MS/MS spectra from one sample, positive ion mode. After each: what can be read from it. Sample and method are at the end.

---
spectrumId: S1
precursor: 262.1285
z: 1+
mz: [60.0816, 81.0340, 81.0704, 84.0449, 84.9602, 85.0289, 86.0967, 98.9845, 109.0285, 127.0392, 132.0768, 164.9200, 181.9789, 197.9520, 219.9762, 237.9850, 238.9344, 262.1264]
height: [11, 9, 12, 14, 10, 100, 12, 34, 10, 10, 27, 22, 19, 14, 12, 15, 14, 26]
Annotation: Fragments are those of a acylcarnitine. Mass fits CAR 4:1;O2, C11H19NO6, as [M+H]+. Retention 38 s.
Assigned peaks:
- m/z 262.1264 C11H20NO6+ (precursor)
- m/z 127.0392 C6H7O3+
- m/z 109.0285 C6H5O2+
- m/z 86.0967 C5H12N+
- m/z 85.0289 C4H5O2+
- m/z 84.0449 C4H6NO+
- m/z 81.0704 C6H9+
- m/z 81.0340 C5H5O+
- m/z 60.0816 C3H10N+

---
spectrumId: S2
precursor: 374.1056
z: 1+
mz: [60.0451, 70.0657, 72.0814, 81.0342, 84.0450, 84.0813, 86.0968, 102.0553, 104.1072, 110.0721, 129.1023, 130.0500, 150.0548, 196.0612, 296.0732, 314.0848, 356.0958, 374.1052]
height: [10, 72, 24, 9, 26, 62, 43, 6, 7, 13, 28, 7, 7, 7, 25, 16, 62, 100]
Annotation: C13H21NNaO10+; most likely C13H21NO10 as [M+Na]+. No structure assigned. (p = 0.93). Retention 119 s.
Assigned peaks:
- m/z 374.1052 C13H21NNaO10+ (precursor)
- m/z 356.0958 C13H19NNaO9+ (H2O lost)
- m/z 314.0848 C11H17NNaO8+ (C2H4O2 lost)
- m/z 196.0612 C9H10NO4+
- m/z 150.0548 C8H8NO2+
- m/z 130.0500 C5H8NO3+
- m/z 104.1072 C5H14NO+
- m/z 102.0553 C4H8NO2+
- m/z 86.0968 C5H12N+
- m/z 84.0813 C5H10N+
- m/z 84.0450 C4H6NO+
- m/z 81.0342 C5H5O+
- m/z 72.0814 C4H10N+
- m/z 70.0657 C4H8N+
- m/z 60.0451 C2H6NO+
Ranked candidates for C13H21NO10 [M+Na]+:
- N-Acetyl-9-O-acetylneuraminic acid, CC(=O)NC1C(O)CC(O)(C(=O)O)OC1C(O)C(O)COC(C)=O: 16%
- CC(=O)NC1C(OC(C)=O)CC(O)(C(=O)O)OC1C(O)C(O)CO: 14%
- 7-O-Acetyl-N-acetylneuraminic acid, CC(=O)NC1C(O)CC(O)(C(=O)O)OC1C(OC(C)=O)C(O)CO: 7%
- CC(=O)NC1C(O)CC(O)(C(=O)O)OC1C(O)C(CO)OC(C)=O: 4%
- something else: 59%

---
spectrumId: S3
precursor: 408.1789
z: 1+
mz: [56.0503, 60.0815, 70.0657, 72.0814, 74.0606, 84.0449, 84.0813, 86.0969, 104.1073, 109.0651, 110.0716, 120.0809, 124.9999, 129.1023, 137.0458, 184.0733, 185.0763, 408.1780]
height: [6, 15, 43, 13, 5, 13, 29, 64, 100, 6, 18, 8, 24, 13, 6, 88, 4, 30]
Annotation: Formula C17H22FN7O4 ([M+H]+), rings plus double bonds: 10. No structure assigned. Retention 126 s.
Assigned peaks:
- m/z 408.1780 C17H23FN7O4+ (precursor)
- m/z 184.0733 C4H11FN3O4+
- m/z 137.0458 C5H5N4O+
- m/z 129.1023 C6H13N2O+
- m/z 120.0809 C8H10N+
- m/z 110.0716 C5H8N3+
- m/z 109.0651 C7H9O+
- m/z 104.1073 C5H14NO+
- m/z 86.0969 C5H12N+
- m/z 84.0813 C5H10N+
- m/z 84.0449 C4H6NO+
- m/z 74.0606 C3H8NO+
- m/z 72.0814 C4H10N+
- m/z 70.0657 C4H8N+
- m/z 60.0815 C3H10N+
- m/z 56.0503 C3H6N+

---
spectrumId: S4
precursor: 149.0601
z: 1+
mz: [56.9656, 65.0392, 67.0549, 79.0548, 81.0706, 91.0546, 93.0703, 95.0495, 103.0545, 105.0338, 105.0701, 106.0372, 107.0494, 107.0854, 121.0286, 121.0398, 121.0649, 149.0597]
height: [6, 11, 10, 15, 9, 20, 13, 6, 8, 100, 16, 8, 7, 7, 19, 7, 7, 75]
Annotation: The ion is C9H9O2+. (p = 1.00). Retention 145 s.
Assigned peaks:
- m/z 149.0597 C9H9O2+ (precursor)
- m/z 121.0649 C8H9O+ (CO lost)
- m/z 121.0286 C7H5O2+ (C2H4 lost)
- m/z 107.0494 C7H7O+ (C2H2O lost)
- m/z 105.0701 C8H9+ (CO2 lost)
- m/z 105.0338 C7H5O+ (C2H4O lost)
- m/z 103.0545 C8H7+ (CH2O2 lost)
- m/z 95.0495 C6H7O+ (C3H2O lost)
- m/z 93.0703 C7H9+ (C2O2 lost)
- m/z 91.0546 C7H7+ (C2H2O2 lost)
- m/z 79.0548 C6H7+ (C3H2O2 lost)
- m/z 67.0549 C5H7+ (C4H2O2 lost)
- m/z 65.0392 C5H5+ (C4H4O2 lost)
Ranked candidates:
- Ethyl salicylate, CCOC(=O)c1ccccc1O as [M+H-H2O]+: 11%
- Vinyl benzoate, C=COC(=O)c1ccccc1 as [M+H]+: 5%
- 4-ethoxybenzoic acid, CCOc1ccc(C(=O)O)cc1 as [M+H-H2O]+: 3%
- something else: 81%

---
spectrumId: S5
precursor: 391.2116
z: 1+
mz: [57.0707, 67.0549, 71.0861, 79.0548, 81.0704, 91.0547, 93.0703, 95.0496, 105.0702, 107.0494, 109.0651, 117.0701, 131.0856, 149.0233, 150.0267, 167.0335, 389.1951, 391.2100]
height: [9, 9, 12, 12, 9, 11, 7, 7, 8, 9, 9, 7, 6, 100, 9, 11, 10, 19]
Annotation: The ion is C22H31O6+. (p = 0.98). Retention 145 s.
Assigned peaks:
- m/z 391.2100 C22H31O6+ (precursor)
- m/z 167.0335 C8H7O4+
- m/z 149.0233 C8H5O3+
- m/z 131.0856 C10H11+
- m/z 117.0701 C9H9+
- m/z 109.0651 C7H9O+
- m/z 107.0494 C7H7O+
- m/z 105.0702 C8H9+
- m/z 95.0496 C6H7O+
- m/z 93.0703 C7H9+
- m/z 91.0547 C7H7+
- m/z 81.0704 C6H9+
- m/z 79.0548 C6H7+
- m/z 71.0861 C5H11+
- m/z 67.0549 C5H7+
- m/z 57.0707 C4H9+

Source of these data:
Organism: Mus musculus
Mass spectrometer: Q Exactive
Material: heart slices
Method: C8 column, positive mode, Q Exactive
Latitude and longitude as deposited: 35.19 N, 97.44 W
Extract: methanol-water (1:1)
Dataset: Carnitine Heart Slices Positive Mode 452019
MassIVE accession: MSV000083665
